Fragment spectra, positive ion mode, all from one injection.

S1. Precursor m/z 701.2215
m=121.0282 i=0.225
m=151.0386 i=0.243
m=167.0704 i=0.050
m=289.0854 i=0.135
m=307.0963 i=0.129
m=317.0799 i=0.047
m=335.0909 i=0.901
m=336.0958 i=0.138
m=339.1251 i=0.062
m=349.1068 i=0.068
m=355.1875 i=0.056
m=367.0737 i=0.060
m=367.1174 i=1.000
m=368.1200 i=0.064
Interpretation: No annotation. Retention time: 5.1 min.

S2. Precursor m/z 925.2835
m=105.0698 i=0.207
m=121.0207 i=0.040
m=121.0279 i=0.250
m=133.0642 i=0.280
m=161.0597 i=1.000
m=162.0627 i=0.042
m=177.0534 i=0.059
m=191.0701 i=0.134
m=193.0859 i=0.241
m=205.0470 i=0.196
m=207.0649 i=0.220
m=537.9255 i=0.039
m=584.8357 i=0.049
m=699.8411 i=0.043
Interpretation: No confident match or formula. Retention time: 5.2 min.

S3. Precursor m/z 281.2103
m=55.0547 i=0.300 <C4H7+>
m=67.0545 i=0.655 <C5H7+>
m=69.0701 i=0.463 <C5H9+>
m=81.0700 i=0.991 <C6H9+>
m=83.0855 i=0.349 <C6H11+>
m=93.0700 i=0.487 <C7H9+>
m=95.0854 i=1.000 <C7H11+>
m=107.0855 i=0.394 <C8H11+>
m=109.1010 i=0.577 <C8H13+>
m=121.1008 i=0.472 <C9H13+>
m=133.1013 i=0.301 <C10H13+>
m=135.1169 i=0.361 <C10H15+>
m=263.2013 i=0.500 <C17H27O2+ (H2O lost)>
m=281.2126 i=0.665 <C17H29O3+ (precursor)>
Interpretation: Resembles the [M+H-H2O]+ spectrum of FA 18:2;O (m/z 279.2319); the precursor differs by +O -CH2. That gives C17H29O3+. Treat the relationship as a lead only. Retention time: 5.2 min.

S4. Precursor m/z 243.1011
m=91.0542 i=0.686 <C7H7+>
m=92.0575 i=0.026
m=95.0853 i=0.024
m=105.0334 i=1.000 <C7H5O+>
m=106.0367 i=0.038
m=137.0596 i=0.254 <C8H9O2+>
m=147.1168 i=0.024
m=151.0389 i=0.122 <C8H7O3+ (C7H8 lost)>
m=159.1167 i=0.031
m=173.1324 i=0.035
m=187.1481 i=0.028
m=197.1323 i=0.037
m=225.0912 i=0.034
m=243.1014 i=0.319 <C15H15O3+ (precursor)>
Interpretation: Ion formula C15H15O3+; adduct and structure open. Retention time: 5.2 min.

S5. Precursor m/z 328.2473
m=67.0545 i=0.053 <C5H7+>
m=79.0545 i=0.033
m=81.0699 i=0.051 <C6H9+>
m=93.0697 i=0.051 <C7H9+>
m=95.0854 i=0.070 <C7H11+>
m=107.0853 i=0.038
m=109.1011 i=0.058 <C8H13+>
m=119.0856 i=0.032
m=121.0283 i=1.000 <C7H5O2+>
m=121.1008 i=0.040
m=125.0960 i=0.035
m=133.1011 i=0.035
m=201.0903 i=0.033
m=283.1680 i=0.038
Interpretation: Ion C18H34NO4+, likely [M+NH4]+ of C18H30O4; structure open. Retention time: 5.2 min.

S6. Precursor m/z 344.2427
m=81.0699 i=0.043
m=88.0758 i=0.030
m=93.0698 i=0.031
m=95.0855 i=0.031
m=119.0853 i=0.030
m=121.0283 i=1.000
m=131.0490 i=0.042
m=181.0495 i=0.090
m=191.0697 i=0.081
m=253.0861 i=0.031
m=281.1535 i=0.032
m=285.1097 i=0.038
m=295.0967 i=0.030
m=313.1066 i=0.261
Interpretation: No annotation. Retention time: 5.2 min.

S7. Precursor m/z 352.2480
m=95.0867 i=0.110
m=105.0347 i=0.112
m=107.0867 i=0.125
m=109.1010 i=0.176 <C8H13+>
m=133.1011 i=0.116 <C10H13+>
m=149.0960 i=0.379 <C10H13O+>
m=151.1115 i=0.216 <C10H15O+>
m=167.1066 i=0.176 <C10H15O2+>
m=189.1272 i=0.101 <C13H17O+>
m=253.1948 i=0.166 <C19H25+ (CH9NO4 lost)>
m=271.2051 i=1.000 <C19H27O+ (CH7NO3 lost)>
m=289.2150 i=0.081 <C19H29O2+ (CH5NO2 lost)>
m=299.1996 i=0.144 <C20H27O2+ (2 H2O + NH3 lost)>
m=317.2101 i=0.090 <C20H29O3+ (H2O + NH3 lost)>
Interpretation: Ion C20H34NO4+, likely [M+NH4]+ of C20H30O4; structure open. Retention time: 5.2 min.

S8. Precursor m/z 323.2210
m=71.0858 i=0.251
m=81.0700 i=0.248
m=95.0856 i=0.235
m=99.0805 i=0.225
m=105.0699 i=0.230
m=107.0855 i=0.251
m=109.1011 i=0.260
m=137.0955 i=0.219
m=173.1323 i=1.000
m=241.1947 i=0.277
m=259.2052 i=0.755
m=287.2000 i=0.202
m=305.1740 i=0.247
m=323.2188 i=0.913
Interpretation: No annotation. Retention time: 5.2 min.

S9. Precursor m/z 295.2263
m=67.0545 i=0.633 <C5H7+>
m=71.0858 i=0.375 <C5H11+>
m=79.0543 i=0.384 <C6H7+>
m=81.0700 i=0.848 <C6H9+>
m=93.0699 i=0.686 <C7H9+>
m=95.0854 i=0.761 <C7H11+>
m=99.0803 i=0.367 <C6H11O+>
m=107.0854 i=0.594 <C8H11+>
m=109.1011 i=0.421 <C8H13+>
m=121.1011 i=0.502 <C9H13+>
m=135.1167 i=0.467 <C10H15+>
m=151.1117 i=0.418 <C10H15O+>
m=277.2155 i=1.000 <C18H29O2+ (H2O lost)>
m=295.2255 i=0.500 <C18H31O3+ (precursor)>
Interpretation: Ion formula C18H31O3+; adduct and structure open. Retention time: 5.2 min.

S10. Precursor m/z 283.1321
m=67.0545 i=0.289 <C5H7+>
m=69.0702 i=0.358 <C5H9+>
m=79.0543 i=0.274 <C6H7+>
m=81.0700 i=0.570 <C6H9+>
m=91.0542 i=0.847 <C7H7+>
m=95.0854 i=0.569 <C7H11+>
m=107.0490 i=0.364 <C7H7O+>
m=109.1011 i=0.372 <C8H13+>
m=121.0646 i=0.303 <C8H9O+>
m=177.0908 i=1.000 <C11H13O2+>
m=192.0778 i=0.648 <C11H12O3+•>
m=239.1067 i=0.291 <C16H15O2+ (C2H4O lost)>
m=265.1219 i=0.643 <C18H17O2+ (H2O lost)>
m=283.1326 i=0.284 <C18H19O3+ (precursor)>
Interpretation: Ion formula C18H19O3+; adduct and structure open. Retention time: 5.3 min.

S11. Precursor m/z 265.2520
m=67.0545 i=0.714 <C5H7+>
m=69.0702 i=0.165 <C5H9+>
m=79.0544 i=0.125 <C6H7+>
m=81.0700 i=1.000 <C6H9+>
m=83.0856 i=0.116 <C6H11+>
m=93.0699 i=0.190 <C7H9+>
m=95.0855 i=0.900 <C7H11+>
m=107.0855 i=0.154 <C8H11+>
m=109.1011 i=0.629 <C8H13+>
m=121.1011 i=0.192 <C9H13+>
m=123.1167 i=0.418 <C9H15+>
m=135.1167 i=0.174 <C10H15+>
m=137.1324 i=0.139 <C10H17+>
m=265.2516 i=0.313 <C18H33O+ (precursor)>
Interpretation: Ion formula C18H33O+; adduct and structure open. Retention time: 5.3 min.

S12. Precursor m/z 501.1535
m=107.0490 i=1.000 <C7H7O+>
m=151.0390 i=0.085 <C8H7O3+>
m=165.0182 i=0.086 <C8H5O4+>
m=177.0183 i=0.090 <C9H5O4+>
m=183.0285 i=0.072 <C8H7O5+>
m=195.0286 i=0.297 <C9H7O5+>
m=255.0656 i=0.075 <C15H11O4+>
m=259.0594 i=0.078 <C14H11O5+>
m=271.0596 i=0.133 <C15H11O5+>
m=289.0703 i=0.073 <C15H13O6+>
m=301.0698 i=0.102 <C16H13O6+>
m=313.0699 i=0.274 <C17H13O6+>
m=395.1122 i=0.165 <C22H19O7+>
m=407.1122 i=0.231 <C23H19O7+ (C6H6O lost)>
Interpretation: Ion C29H25O8+, likely [M+H]+ of C29H24O8; structure open. Retention time: 5.3 min.
Candidates for C29H24O8 [M+H]+, with the chance of each: gericudranin D, O=C1c2c(O)c(Cc3ccc(O)cc3)c(O)c(Cc3ccc(O)cc3)c2OC(c2ccc(O)cc2)C1O: 0.14; something else: 0.86

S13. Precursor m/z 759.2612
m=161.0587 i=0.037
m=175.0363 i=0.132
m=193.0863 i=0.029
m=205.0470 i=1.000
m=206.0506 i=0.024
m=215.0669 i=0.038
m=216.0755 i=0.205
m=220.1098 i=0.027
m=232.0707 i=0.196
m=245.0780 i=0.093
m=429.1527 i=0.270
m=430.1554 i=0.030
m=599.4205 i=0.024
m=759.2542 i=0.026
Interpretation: Unknown. Retention time: 5.3 min.

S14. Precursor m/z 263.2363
m=67.0545 i=0.352 <C5H7+>
m=79.0543 i=0.207 <C6H7+>
m=81.0700 i=0.590 <C6H9+>
m=93.0698 i=0.517 <C7H9+>
m=95.0855 i=0.646 <C7H11+>
m=105.0698 i=0.210 <C8H9+>
m=107.0854 i=0.504 <C8H11+>
m=109.1012 i=0.331 <C8H13+>
m=119.0856 i=0.242 <C9H11+>
m=121.1010 i=0.633 <C9H13+>
m=133.1010 i=0.251 <C10H13+>
m=135.1167 i=0.759 <C10H15+>
m=149.1324 i=0.419 <C11H17+>
m=263.2367 i=1.000 <C18H31O+ (precursor)>
Interpretation: Ion formula C18H31O+; adduct and structure open. Class: Fatty Acyls. Retention time: 5.3 min.

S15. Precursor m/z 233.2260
m=67.0545 i=0.228 <C5H7+>
m=79.0543 i=0.142 <C6H7+>
m=81.0700 i=0.554 <C6H9+>
m=83.0856 i=0.123 <C6H11+>
m=93.0698 i=0.321 <C7H9+>
m=95.0854 i=0.545 <C7H11+>
m=107.0855 i=0.327 <C8H11+>
m=109.1011 i=0.218 <C8H13+>
m=121.1011 i=0.439 <C9H13+>
m=135.1167 i=0.894 <C10H15+ (C7H14 lost)>
m=149.1324 i=0.479 <C11H17+ (C6H12 lost)>
m=151.1480 i=0.118 <C11H19+ (C6H10 lost)>
m=163.1480 i=0.169 <C12H19+ (C5H10 lost)>
m=233.2262 i=1.000 <C17H29+ (precursor)>
Interpretation: Ion formula C17H29+; adduct and structure open. Retention time: 5.3 min.

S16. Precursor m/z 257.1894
m=131.0855 i=0.152 <C10H11+>
m=155.0854 i=0.097 <C12H11+>
m=157.1018 i=0.095 <C12H13+>
m=159.1167 i=0.125 <C12H15+ (C6H10O lost)>
m=169.1011 i=0.154 <C13H13+ (C5H12O lost)>
m=171.1167 i=0.233 <C13H15+ (C5H10O lost)>
m=173.1325 i=0.148 <C13H17+ (C5H8O lost)>
m=183.1168 i=0.099 <C14H15+ (C4H10O lost)>
m=187.1117 i=0.121 <C13H15O+ (C5H10 lost)>
m=197.1324 i=0.099 <C15H17+ (C3H8O lost)>
m=201.1282 i=0.095 <C14H17O+ (C4H8 lost)>
m=211.1479 i=0.209 <C16H19+ (C2H6O lost)>
m=239.1795 i=0.162 <C18H23+ (H2O lost)>
m=257.1906 i=1.000 <C18H25O+ (precursor)>
Interpretation: Ion formula C18H25O+; adduct and structure open. Retention time: 5.3 min.

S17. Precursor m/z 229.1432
m=57.0340 i=0.100 <C3H5O+>
m=58.0656 i=0.092
m=67.0545 i=0.577 <C5H7+>
m=81.0700 i=0.109 <C6H9+>
m=83.0856 i=0.072 <C6H11+>
m=95.0855 i=0.087 <C7H11+>
m=109.1011 i=1.000 <C8H13+>
m=119.0854 i=0.113 <C9H11+>
m=145.1014 i=0.098 <C11H13+ (CH8O4 lost)>
m=147.0803 i=0.080 <C10H11O+ (C2H10O3 lost)>
m=155.1065 i=0.106 <C9H15O2+ (C3H6O2 lost)>
m=159.1168 i=0.086
m=173.1171 i=0.265 <C9H17O3+ (C3H4O lost)>
m=229.1431 i=0.304 <C12H21O4+ (precursor)>
Interpretation: Ion C12H21O4+, likely [M+H]+ of C12H20O4; structure open. Retention time: 5.3 min.

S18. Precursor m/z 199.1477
m=55.0547 i=0.182 <C4H7+>
m=57.0703 i=0.135 <C4H9+>
m=69.0701 i=0.253 <C5H9+>
m=74.0966 i=0.295
m=81.0699 i=0.246 <C6H9+>
m=83.0856 i=0.338 <C6H11+>
m=93.0698 i=0.141 <C7H9+>
m=95.0856 i=0.174 <C7H11+>
m=97.1012 i=0.213 <C7H13+>
m=107.0854 i=0.199 <C8H11+ (C7H8 lost)>
m=143.0854 i=0.467 <C11H11+ (C4H8 lost)>
m=157.1010 i=0.329 <C12H13+ (C3H6 lost)>
m=163.1480 i=0.345
m=199.1479 i=1.000 <C15H19+ (precursor)>
Interpretation: Ion formula C15H19+; adduct and structure open. Retention time: 5.4 min.

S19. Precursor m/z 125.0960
m=55.0183 i=0.045 <C3H3O+ (C5H10 lost)>
m=55.0547 i=0.332 <C4H7+ (C4H6O lost)>
m=57.0703 i=0.067 <C4H9+ (C4H4O lost)>
m=67.0545 i=0.046 <C5H7+ (C3H6O lost)>
m=69.0701 i=1.000 <C5H9+ (C3H4O lost)>
m=79.0543 i=0.089 <C6H7+ (C2H6O lost)>
m=81.0700 i=0.103 <C6H9+ (C2H4O lost)>
m=83.0493 i=0.081 <C5H7O+ (C3H6 lost)>
m=83.0856 i=0.221 <C6H11+ (C2H2O lost)>
m=84.9597 i=0.663
m=97.1012 i=0.082 <C7H13+ (CO lost)>
m=102.9702 i=0.123
m=107.0854 i=0.071 <C8H11+ (H2O lost)>
m=125.0961 i=0.282 <C8H13O+ (precursor)>
Interpretation: Ion formula C8H13O+; adduct and structure open. May be an in-source fragment. Retention time: 5.4 min.

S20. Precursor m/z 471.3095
m=71.0857 i=0.425 <C5H11+>
m=99.0804 i=0.379 <C6H11O+>
m=147.1167 i=0.305 <C11H15+>
m=157.1011 i=0.262 <C12H13+>
m=173.1322 i=0.246 <C13H17+>
m=193.1220 i=0.251 <C12H17O2+>
m=199.1479 i=0.390 <C15H19+>
m=211.1479 i=0.316 <C16H19+>
m=253.1947 i=0.529 <C19H25+>
m=281.2259 i=0.292 <C21H29+>
m=299.1999 i=1.000 <C20H27O2+>
m=379.2994 i=0.302 <C27H39O+ (C2H4O4 lost)>
m=407.2942 i=0.586 <C28H39O2+ (CH2O2 + H2O lost)>
m=425.3047 i=0.495 <C28H41O3+ (CH2O2 lost)>
Interpretation: Ion formula C29H43O5+; adduct and structure open. Retention time: 5.4 min.

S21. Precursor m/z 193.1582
m=81.0700 i=0.343 <C6H9+>
m=93.0698 i=0.284 <C7H9+>
m=95.0854 i=0.487 <C7H11+ (C6H10O lost)>
m=105.0698 i=0.488 <C8H9+ (C5H12O lost)>
m=107.0853 i=0.234 <C8H11+ (C5H10O lost)>
m=109.1011 i=0.277 <C8H13+ (C5H8O lost)>
m=119.0854 i=0.373 <C9H11+ (C4H10O lost)>
m=133.0647 i=0.347
m=133.1010 i=0.523 <C10H13+ (C3H8O lost)>
m=135.0438 i=0.245
m=147.1166 i=0.791 <C11H15+ (C2H6O lost)>
m=161.0596 i=0.310
m=175.1479 i=0.848 <C13H19+ (H2O lost)>
m=193.1584 i=1.000 <C13H21O+ (precursor)>
Interpretation: Ion formula C13H21O+; adduct and structure open. Retention time: 5.4 min.

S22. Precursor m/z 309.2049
m=67.0545 i=0.367 <C5H7+>
m=71.0857 i=0.326
m=79.0543 i=0.329 <C6H7+>
m=81.0700 i=0.534 <C6H9+>
m=93.0698 i=0.371 <C7H9+>
m=95.0853 i=0.429 <C7H11+>
m=107.0854 i=0.387 <C8H11+>
m=119.0855 i=0.388 <C9H11+>
m=133.1010 i=0.339 <C10H13+>
m=139.0751 i=0.502 <C8H11O2+>
m=151.1119 i=0.383 <C10H15O+>
m=273.1847 i=0.489 <C18H25O2+ (2 H2O lost)>
m=291.1949 i=1.000 <C18H27O3+ (H2O lost)>
m=309.2047 i=0.669 <C18H29O4+ (precursor)>
Interpretation: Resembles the [M+H-2H2O]+ spectrum of FA 18:2;O3 (m/z 293.2111); the precursor differs by +O. Ion formula C18H29O4+. Reads as an extra oxygen (hydroxylated or oxidized form). The link is tentative. Retention time: 5.4 min.

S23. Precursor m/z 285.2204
m=83.0856 i=0.098 <C6H11+>
m=95.0853 i=0.081 <C7H11+>
m=109.1011 i=0.125 <C8H13+>
m=131.0855 i=0.089 <C10H11+>
m=145.1010 i=0.640 <C11H13+>
m=147.1168 i=0.145 <C11H15+>
m=157.1010 i=0.089 <C12H13+>
m=159.1165 i=0.084 <C12H15+>
m=163.0753 i=0.235
m=171.1165 i=0.091 <C13H15+>
m=203.1060 i=0.140
m=239.1797 i=0.090 <C18H23+ (C2H6O lost)>
m=267.1740 i=0.097
m=285.2209 i=1.000 <C20H29O+ (precursor)>
Interpretation: Ion formula C20H29O+; adduct and structure open. Retention time: 5.4 min.

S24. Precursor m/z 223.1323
m=67.0546 i=0.110 <C5H7+>
m=81.0333 i=0.080 <C5H5O+>
m=81.0699 i=0.230 <C6H9+>
m=93.0699 i=0.120 <C7H9+>
m=95.0492 i=0.151 <C6H7O+>
m=95.0855 i=0.275 <C7H11+>
m=109.1012 i=0.130 <C8H13+>
m=119.0852 i=0.067 <C9H11+>
m=155.9741 i=0.066
m=177.1268 i=0.086 <C12H17O+ (CH2O2 lost)>
m=177.9557 i=0.064
m=181.1003 i=0.067
m=200.9713 i=0.073
m=223.1320 i=1.000 <C13H19O3+ (precursor)>
Interpretation: Ion formula C13H19O3+; adduct and structure open. Retention time: 5.4 min.

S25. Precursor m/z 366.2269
m=81.0699 i=0.168 <C6H9+>
m=105.0699 i=0.174 <C8H9+>
m=107.0855 i=0.258 <C8H11+>
m=121.1011 i=0.209 <C9H13+>
m=133.1009 i=0.258 <C10H13+>
m=147.1167 i=0.296 <C11H15+>
m=159.1169 i=0.364 <C12H15+>
m=197.1321 i=0.248 <C15H17+>
m=199.1480 i=0.335 <C15H19+>
m=201.1637 i=0.209 <C15H21+>
m=245.1531 i=0.189 <C16H21O2+>
m=269.1904 i=0.215 <C19H25O+ (CH7NO4 lost)>
m=293.2113 i=0.259 <C18H29O3+ (C2H3NO2 lost)>
m=366.2284 i=1.000 <C20H32NO5+ (precursor)>
Interpretation: Ion C20H32NO5+, likely [M+NH4]+ of C20H28O5; structure open. Retention time: 5.4 min.
Candidates for C20H28O5 [M+NH4]+, with the chance of each: Gibberellin A53, C=C1CC23CC1(O)CCC2C1(C)CCCC(C)(C(=O)O)C1C3C(=O)O: 0.24; Gibberellin A14, C=C1CC23CC1CCC2C1(C)CCC(O)C(C)(C(=O)O)C1C3C(=O)O: 0.10; Gibberellin A112, C=C1CC23CC1C(O)CC2C1(C)CCCC(C)(C(=O)O)C1C3C(=O)O: 0.04; gibberellin A110, C=C1CC23CC1CCC2C1(C)CC(O)CC(C)(C(=O)O)C1C3C(=O)O: 0.03; something else: 0.59

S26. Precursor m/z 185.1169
m=69.0701 i=0.413 <C5H9+>
m=71.0494 i=0.657 <C4H7O+>
m=79.0543 i=0.367 <C6H7+>
m=81.0700 i=0.404 <C6H9+>
m=83.0856 i=0.272 <C6H11+>
m=93.0699 i=0.745 <C7H9+ (C3H8O3 lost)>
m=107.0855 i=0.459 <C8H11+ (C2H6O3 lost)>
m=121.1011 i=0.829 <C9H13+ (CH2O2 + H2O lost)>
m=125.0962 i=0.307 <C8H13O+ (C2H4O2 lost)>
m=139.1116 i=1.000 <C9H15O+ (CH2O2 lost)>
m=143.0855 i=0.385
m=149.0961 i=0.377 <C10H13O+ (2 H2O lost)>
m=149.1325 i=0.237
m=185.1167 i=0.398 <C10H17O3+ (precursor)>
Interpretation: Ion C10H17O3+, likely [M+H]+ of C10H16O3; structure open. Retention time: 5.4 min.

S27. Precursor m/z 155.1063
m=55.0547 i=0.135 <C4H7+>
m=67.0545 i=1.000 <C5H7+ (C4H8O2 lost)>
m=71.0493 i=0.055 <C4H7O+ (C5H8O lost)>
m=72.9373 i=0.082
m=81.0699 i=0.187 <C6H9+ (C3H6O2 lost)>
m=83.0856 i=0.080 <C6H11+ (C3H4O2 lost)>
m=91.0541 i=0.111 <C7H7+ (C2H8O2 lost)>
m=93.0698 i=0.073 <C7H9+ (C2H6O2 lost)>
m=95.0854 i=0.136 <C7H11+ (C2H4O2 lost)>
m=109.1011 i=0.377 <C8H13+ (CH2O2 lost)>
m=111.0803 i=0.132 <C7H11O+ (C2H4O lost)>
m=113.9636 i=0.140
m=119.0854 i=0.064 <C9H11+ (2 H2O lost)>
m=155.1061 i=0.067 <C9H15O2+ (precursor)>
Interpretation: Ion C9H15O2+, likely [M+H]+ of C9H14O2; structure open. Retention time: 5.5 min.

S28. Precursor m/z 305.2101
m=67.0545 i=0.543 <C5H7+>
m=81.0699 i=0.140 <C6H9+>
m=93.0698 i=0.177 <C7H9+>
m=95.0855 i=0.139 <C7H11+>
m=107.0855 i=0.187 <C8H11+>
m=109.1011 i=1.000 <C8H13+>
m=121.1013 i=0.120 <C9H13+>
m=123.1166 i=0.236 <C9H15+>
m=137.0959 i=0.403 <C9H13O+>
m=151.0752 i=0.651 <C9H11O2+>
m=179.1064 i=0.357 <C11H15O2+>
m=259.2055 i=0.144 <C18H27O+ (CH2O2 lost)>
m=287.2003 i=0.266 <C19H27O2+ (H2O lost)>
m=305.2101 i=0.764 <C19H29O3+ (precursor)>
Interpretation: Ion formula C19H29O3+; adduct and structure open. Retention time: 5.5 min.

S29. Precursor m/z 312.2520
m=67.0545 i=0.154 <C5H7+>
m=69.0701 i=0.088 <C5H9+>
m=81.0699 i=0.234 <C6H9+>
m=83.0856 i=0.071 <C6H11+>
m=93.0699 i=0.136 <C7H9+>
m=95.0855 i=0.144 <C7H11+>
m=97.1011 i=0.076 <C7H13+>
m=107.0854 i=0.103 <C8H11+>
m=109.1011 i=0.125 <C8H13+>
m=253.1946 i=0.076
m=277.2155 i=0.088 <C18H29O2+ (H2O + NH3 lost)>
m=292.2265 i=0.198
m=294.2421 i=1.000 <C18H32NO2+ (H2O lost)>
m=295.2489 i=0.078
Interpretation: Ion C18H34NO3+, likely [M+H]+ of C18H33NO3; structure open. Retention time: 5.5 min.

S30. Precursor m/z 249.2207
m=67.0545 i=0.586 <C5H7+>
m=69.0702 i=0.173 <C5H9+>
m=81.0700 i=0.693 <C6H9+>
m=93.0698 i=0.261 <C7H9+>
m=95.0855 i=0.772 <C7H11+>
m=107.0855 i=0.160 <C8H11+>
m=109.1012 i=0.429 <C8H13+>
m=121.1010 i=0.153 <C9H13+>
m=123.1167 i=0.256 <C9H15+>
m=133.1010 i=0.145 <C10H13+>
m=137.0960 i=0.218 <C9H13O+>
m=137.1324 i=0.149 <C10H17+>
m=231.2107 i=0.280 <C17H27+ (H2O lost)>
m=249.2210 i=1.000 <C17H29O+ (precursor)>
Interpretation: Ion formula C17H29O+; adduct and structure open. Retention time: 5.5 min.

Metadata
Mass spectrometer: Q Exactive
Preparation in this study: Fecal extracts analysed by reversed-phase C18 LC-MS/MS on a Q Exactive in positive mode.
Run type: medium control
Data set: ONR Primary - Rat - fecal
Repository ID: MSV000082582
